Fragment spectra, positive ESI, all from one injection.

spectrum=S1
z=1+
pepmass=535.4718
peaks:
107.0496 [100%] C7H7O+
149.0603 [70%] C9H9O2+
163.1118 [10%] C11H15O+
167.0709 [9%] C9H11O3+
91.9511 [9%]
57.0704 [7%] C4H9+
71.0858 [6%] C5H11+
85.1017 [5%] C6H13+
Call: The ion is best explained as C34H63O4+. Observed at 14.4 min. Energy setting: 27.5.

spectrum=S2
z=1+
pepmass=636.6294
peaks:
264.2690 [100%] C18H34N+
91.9514 [67%]
282.2802 [22%] C18H36NO+
551.4836 [18%]
383.8188 [18%]
86.9731 [15%]
Call: Fragments are those of a ceramide. Mass fits Cer 18:1;O2/23:0, C41H81NO3, as [M+H]+. Observed at 17.4 min. Energy setting: 27.5.

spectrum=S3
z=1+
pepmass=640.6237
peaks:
60.0448 [100%] C2H6NO+
300.2914 [64%] C18H38NO2+
622.6152 [59%] C40H80NO3+ loss of H2O
264.2693 [52%] C18H34N+
91.9491 [46%]
282.2800 [44%] C18H36NO+
385.2583 [26%]
340.7076 [26%]
78.9477 [25%]
396.4423 [25%]
346.2496 [22%]
100.9376 [22%]
139.1815 [20%]
61.9780 [19%]
Call: Ion C40H82NO4+, likely [M+H]+ of C40H81NO4; structure open. Observed at 14.7 min. Energy setting: 27.5.

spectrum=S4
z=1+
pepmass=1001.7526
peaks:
1001.7615 [100%] precursor
697.5180 [35%]
91.9501 [30%]
669.4875 [11%]
119.0862 [10%] C9H11+
671.5131 [9%] C47H68NaO+
244.9623 [7%]
470.2458 [7%]
91.0547 [7%] C7H7+
510.5896 [7%]
828.4959 [7%]
310.3134 [7%]
277.8236 [7%]
463.6632 [6%]
Call: Best ion formula, uncertain: C65H102NaO6+. Observed at 19.8 min. Energy setting: 27.5.

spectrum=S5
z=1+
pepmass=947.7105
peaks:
947.7112 [100%] precursor
643.4694 [30%]
645.4833 [25%] C41H66NaO4+
91.9483 [13%]
91.9542 [13%]
337.2737 [9%]
667.4723 [9%]
490.1403 [8%]
621.4925 [8%]
525.0693 [8%]
576.4966 [8%]
293.8699 [7%]
95.0858 [6%] C7H11+
Call: Best ion formula, uncertain: C61H96NaO6+. Observed at 18.8 min. Energy setting: 27.5.

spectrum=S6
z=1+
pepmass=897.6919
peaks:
897.6978 [100%] precursor
593.4562 [22%]
617.4586 [13%]
645.4891 [13%]
81.0703 [12%] C6H9+
91.9525 [10%]
571.4716 [10%]
67.0545 [5%] C5H7+
123.1173 [5%] C9H15+
95.0860 [4%] C7H11+
69.0703 [4%] C5H9+
147.1171 [4%] C11H15+
337.2756 [4%] C21H37O3+
623.5031 [4%]
Call: Best ion formula, uncertain: C57H94NaO6+. Observed at 19.0 min. Energy setting: 27.5.

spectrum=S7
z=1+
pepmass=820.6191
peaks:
184.0737 [100%]
91.9511 [40%]
146.9824 [32%] C2H5NaO4P+
86.0967 [21%] C5H12N+
761.5470 [21%] C43H79NaO7P+ loss of C3H9N
637.5541 [14%]
615.5653 [12%]
282.8231 [12%]
484.7634 [11%]
259.8963 [11%]
106.9558 [10%]
57.0704 [9%] C4H9+
60.0268 [9%]
Call: The ion is C46H88NNaO7P+. Class: Glycerophospholipids. This ion alone may not settle the call. Observed at 13.4 min. Energy setting: 27.5.

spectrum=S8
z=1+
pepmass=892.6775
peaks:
146.9823 [100%] C2H5NaO4P+
709.6142 [70%]
86.0968 [35%] C5H12N+
91.9493 [29%]
184.0739 [26%]
833.6105 [19%] C47H87NaO8P+ loss of C3H9N
687.6298 [18%]
146.9934 [14%]
502.6082 [11%]
65.9962 [9%] CHNNaO+
643.6217 [9%]
119.0262 [9%]
148.1430 [9%]
95.0595 [8%]
Call: Ion C50H96NNaO8P+, likely [M+Na]+ of C50H96NO8P; structure open. Class: Glycerophospholipids. Observed at 17.2 min. Energy setting: 27.5.

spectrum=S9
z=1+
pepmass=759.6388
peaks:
184.0741 [100%] C5H15NO4P+
Call: Ion C43H88N2O6P+, likely [M+H]+ of C43H87N2O6P; structure open. Class: Sphingolipids. Observed at 12.8 min. Energy setting: 27.5.

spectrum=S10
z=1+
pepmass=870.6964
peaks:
184.0740 [100%] C5H15NO4P+
91.9504 [4%]
Call: [M+H]+ of PC 42:2, C50H96NO8P. Observed at 17.5 min. Energy setting: 27.5.

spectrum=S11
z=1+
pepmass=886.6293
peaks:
703.5690 [100%]
146.9820 [83%] C2H5NaO4P+
91.9512 [37%]
86.0968 [31%] C5H12N+
827.5534 [16%] C47H81NaO8P+ loss of C3H9N
681.5819 [13%]
184.0742 [12%]
583.4124 [9%]
283.7647 [7%]
163.9156 [7%]
238.1466 [7%]
355.1371 [7%]
Call: Ion C50H90NNaO8P+, likely [M+Na]+ of C50H90NO8P; structure open. Class: Glycerophospholipids. Observed at 13.1 min. Energy setting: 27.5.

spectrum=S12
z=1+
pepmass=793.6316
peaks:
793.6337 [100%] precursor
513.3914 [38%]
491.4104 [30%]
621.4866 [13%] C39H66NaO4+ loss of C10H20O2
91.9539 [9%]
81.0703 [9%] C6H9+
599.5018 [9%]
95.0857 [8%] C7H11+
155.1438 [8%] C10H19O+
67.0546 [7%] C5H7+
69.0701 [5%] C5H9+
506.3658 [4%]
123.1169 [4%] C9H15+
397.4420 [4%] C27H57O+
Call: Ion C49H86NaO6+, likely [M+Na]+ of C49H86O6; structure open. Class: Glycerolipids. Observed at 18.2 min. Energy setting: 27.5.

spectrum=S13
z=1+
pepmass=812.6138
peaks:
146.9823 [100%] C2H5NaO4P+
629.5448 [31%]
86.0967 [29%] C5H12N+
607.5683 [21%]
184.0739 [19%]
753.5437 [9%] C41H79NaO8P+ loss of C3H9N
469.2711 [5%]
Call: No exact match. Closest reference: PC 34:1 ([M+Na]+ 782.5670), shifted by +30.0470 (+C2H6). Ion C44H88NNaO8P+, neutral C44H88NO8P. The scaffold is a hypothesis. Observed at 15.0 min. Energy setting: 27.5.

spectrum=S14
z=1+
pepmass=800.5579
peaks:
184.0740 [100%]
120.9665 [6%]
659.5408 [5%] C40H76KO4+ loss of C2H8NO4P
164.0089 [4%]
Call: The ion is C42H84KNO8P+. Class: Glycerophospholipids. This ion alone may not settle the call. Observed at 13.3 min. Energy setting: 27.5.

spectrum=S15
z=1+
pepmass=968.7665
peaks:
81.0704 [100%] C6H9+
91.9496 [90%]
93.0708 [69%] C7H9+
91.0550 [61%] C7H7+
95.0863 [58%] C7H11+
133.1020 [58%] C10H13+
119.0866 [57%] C9H11+
105.0705 [55%] C8H9+
121.1020 [51%] C9H13+
79.0548 [50%] C6H7+
900.7104 [48%] C58H94NO6+ loss of C5H8
107.0860 [48%] C8H11+
145.1018 [41%] C11H13+
203.1803 [41%] C15H23+
Call: The ion is C63H102NO6+. Class: Glycerolipids. Observed at 19.4 min. Energy setting: 27.5.

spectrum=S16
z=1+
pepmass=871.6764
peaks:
871.6820 [100%] precursor
591.4377 [13%] C37H60NaO4+
91.9485 [10%]
91.9544 [9%]
567.4388 [8%]
569.4533 [8%] C35H62NaO4+
95.0857 [8%] C7H11+
599.5025 [6%]
83.0858 [6%] C6H11+
589.4208 [6%] C37H58NaO4+
109.1020 [6%] C8H13+
96.8534 [6%]
93.0699 [5%] C7H9+
594.5068 [5%]
Call: Best ion formula, uncertain: C55H92NaO6+. Observed at 19.0 min. Energy setting: 27.5.

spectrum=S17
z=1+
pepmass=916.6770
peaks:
733.6135 [100%]
146.9820 [61%] C2H5NaO4P+
91.9491 [35%]
86.0970 [27%] C5H12N+
91.9552 [15%]
636.4662 [14%]
857.5980 [12%]
358.9307 [10%]
403.1437 [10%]
317.1126 [9%]
Call: [M+Na]+ of PC 44:4, C52H96NO8P. This ion alone may not settle the call. Observed at 17.0 min. Energy setting: 27.5.

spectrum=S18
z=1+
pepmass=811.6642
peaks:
184.0740 [100%] C5H15NO4P+
146.9822 [15%]
185.0775 [9%]
86.0967 [9%] C5H12N+
628.5367 [5%]
Call: [M+H]+ of SM 42:3;O2, C47H91N2O6P. Observed at 12.6 min. Energy setting: 27.5.

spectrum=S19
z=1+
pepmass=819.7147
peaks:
521.4497 [100%]
95.0858 [69%] C7H11+
522.4515 [66%] C32H60NO4+
81.0702 [53%] C6H9+
520.4465 [52%]
602.5163 [48%] C38H68NO4+
109.1014 [43%] C8H13+
601.5097 [34%]
67.0545 [33%] C5H7+
91.9538 [30%]
96.0892 [28%]
57.0705 [24%] C4H9+
183.1747 [21%] C12H23O+
184.1785 [19%]
Call: The ion is C50H95N2O6+. This ion alone may not settle the call. Observed at 19.0 min. Energy setting: 27.5.

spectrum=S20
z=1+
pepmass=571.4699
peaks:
95.0860 [100%] C7H11+
81.0703 [95%] C6H9+
91.9485 [66%]
91.9544 [62%]
57.0704 [62%] C4H9+
71.0859 [60%] C5H11+
285.2437 [55%] C17H33O3+
135.1173 [55%] C10H15+
67.0546 [41%] C5H7+
91.0547 [40%] C7H7+
97.1018 [36%] C7H13+
109.1019 [36%] C8H13+
133.1021 [34%] C10H13+
117.0705 [33%] C9H9+
Call: The ion is C35H64NaO4+. This ion alone may not settle the call. Observed at 19.5 min. Energy setting: 27.5.

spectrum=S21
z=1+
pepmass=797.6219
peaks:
184.0742 [100%] C5H15NO4P+
146.9821 [48%]
91.9490 [29%]
86.0967 [29%] C5H12N+
738.5508 [23%] C42H77NO7P+ loss of C3H9N
91.9552 [21%]
57.0704 [19%] C4H9+
185.0781 [19%]
771.1979 [14%]
71.0858 [14%] C5H11+
592.5743 [13%]
783.6688 [11%]
696.9312 [11%]
251.7818 [10%]
Call: The ion is C45H86N2O7P+. This ion alone may not settle the call. Observed at 14.8 min. Energy setting: 27.5.

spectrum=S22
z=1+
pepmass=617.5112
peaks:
617.5137 [100%] precursor
57.0704 [6%] C4H9+
71.0859 [6%] C5H11+
85.1015 [5%] C6H13+
91.9499 [3%]
339.2908 [3%]
313.2745 [2%] C19H37O3+
57.0340 [2%] C3H5O+
361.2727 [2%] C21H38NaO3+
335.2574 [1%]
301.2330 [1%]
404.0383 [1%]
63.9342 [1%]
Call: Ion C37H70NaO5+, likely [M+Na]+ of C37H70O5; structure open. Class: Glycerolipids. Observed at 14.6 min. Energy setting: 27.5.

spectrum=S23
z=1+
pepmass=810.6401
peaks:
184.0740 [100%] C5H15NO4P+
146.9823 [21%]
86.0967 [11%] C5H12N+
627.5344 [7%] C41H71O4+ loss of C6H18NO3P
Call: The ion is C47H89NO7P+. Class: Glycerophospholipids. Observed at 13.7 min. Energy setting: 27.5.

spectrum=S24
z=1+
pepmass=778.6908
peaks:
481.4256 [100%] C30H57O4+
519.4427 [93%] C33H59O4+
95.0860 [69%] C7H11+
91.9498 [67%]
109.1019 [47%] C8H13+
81.0702 [45%] C6H9+
561.4791 [34%]
83.0861 [33%] C6H11+
507.4398 [32%] C32H59O4+
456.5309 [28%]
71.0858 [28%] C5H11+
57.0706 [26%] C4H9+
619.8138 [26%]
91.9551 [24%]
Call: The ion is C48H92NO6+. Class: Glycerolipids. Observed at 19.3 min. Energy setting: 27.5.

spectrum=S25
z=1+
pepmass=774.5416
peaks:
184.0739 [100%]
164.0088 [34%] C2H8NNaO4P+
120.9665 [24%]
633.5230 [19%] C41H70NaO3+ loss of C2H8NO4P
731.5015 [15%] C41H73NaO7P+ loss of C2H5N
185.0776 [14%]
463.2228 [11%] C23H37NaO6P+
307.2995 [10%]
186.0785 [5%]
91.9532 [5%]
145.9985 [5%] C2H6NNaO3P+
81.0701 [5%] C6H9+
Call: The ion is C43H78NNaO7P+. Class: Glycerophospholipids. This ion alone may not settle the call. Observed at 12.5 min. Energy setting: 27.5.

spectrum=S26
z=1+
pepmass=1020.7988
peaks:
91.0546 [100%] C7H7+
119.0859 [81%] C9H11+
95.0858 [76%] C7H11+
105.0703 [75%] C8H9+
93.0702 [70%] C7H9+
79.0543 [67%] C6H7+
81.0702 [66%] C6H9+
91.9544 [56%]
203.1802 [54%] C15H23+
121.1012 [53%] C9H13+
133.1018 [50%] C10H13+
131.0860 [45%] C10H11+
107.0862 [39%] C8H11+
91.9479 [38%]
Call: Ion C67H106NO6+, likely [M+NH4]+ of C67H102O6; structure open. Class: Glycerolipids. Observed at 19.7 min. Energy setting: 27.5.

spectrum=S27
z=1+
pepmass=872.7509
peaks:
91.9542 [100%]
184.0737 [88%] C5H15NO4P+
91.9481 [56%]
109.1022 [38%] C8H13+
175.7826 [38%]
146.8483 [31%]
249.8717 [30%]
Call: Level 3: PC O-43:1 | C51H102NO7P | [M+H]+. Observed at 19.5 min. Energy setting: 27.5.

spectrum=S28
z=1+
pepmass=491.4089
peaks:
81.0702 [100%] C6H9+
95.0859 [89%] C7H11+
71.0858 [67%] C5H11+
155.1437 [61%] C10H19O+
491.4102 [50%] precursor
57.0703 [46%] C4H9+
91.9533 [36%]
67.0547 [36%] C5H7+
85.1016 [33%] C6H13+
83.0859 [25%] C6H11+
137.1336 [21%] C10H17+
474.4944 [18%]
109.1019 [17%] C8H13+
123.1176 [17%] C9H15+
Call: The ion is C31H55O4+. Observed at 18.1 min. Energy setting: 27.5.

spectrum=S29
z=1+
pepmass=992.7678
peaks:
133.1015 [100%] C10H13+
91.9491 [99%]
81.0702 [98%] C6H9+
119.0862 [97%] C9H11+
93.0703 [92%] C7H9+
105.0705 [89%] C8H9+
91.0545 [81%] C7H7+
117.0700 [70%] C9H9+
131.0860 [63%] C10H11+
107.0859 [55%] C8H11+
95.0857 [53%] C7H11+
147.1174 [53%] C11H15+
79.0545 [52%] C6H7+
203.1806 [52%] C15H23+
Call: Ion C65H102NO6+, likely [M+NH4]+ of C65H98O6; structure open. Class: Glycerolipids. Observed at 19.0 min. Energy setting: 27.5.

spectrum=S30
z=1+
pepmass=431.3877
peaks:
165.0916 [100%] C10H13O2+
97.1015 [10%] C7H13+
111.1173 [8%] C8H15+
83.0858 [8%] C6H11+
57.0704 [8%] C4H9+
69.0702 [7%]
71.0859 [7%] C5H11+
85.1015 [4%]
Call: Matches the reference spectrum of alpha-Tocopherol. Formula C29H50O2, ion [M+H]+, structure Cc1c(C)c2c(c(C)c1O)CCC(C)(CCCC(C)CCCC(C)CCCC(C)C)O2. Chain isomers are possible. Belongs to Lipids and lipid-like molecules / Prenol lipids. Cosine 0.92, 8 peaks. Observed at 15.0 min. Energy setting: 27.5.

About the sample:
Organism or sample type: Mus musculus
MS platform: Thermo Q Exactive Orbitrap
Sample metadata: medium: high-fat diet; treatment: vehicle; material: blood plasma; chromatography: Reversed phase; Thermo Acclaim C30 (150 x 2.1mm,3um); diet: HFD; sample source: Plasma
Title: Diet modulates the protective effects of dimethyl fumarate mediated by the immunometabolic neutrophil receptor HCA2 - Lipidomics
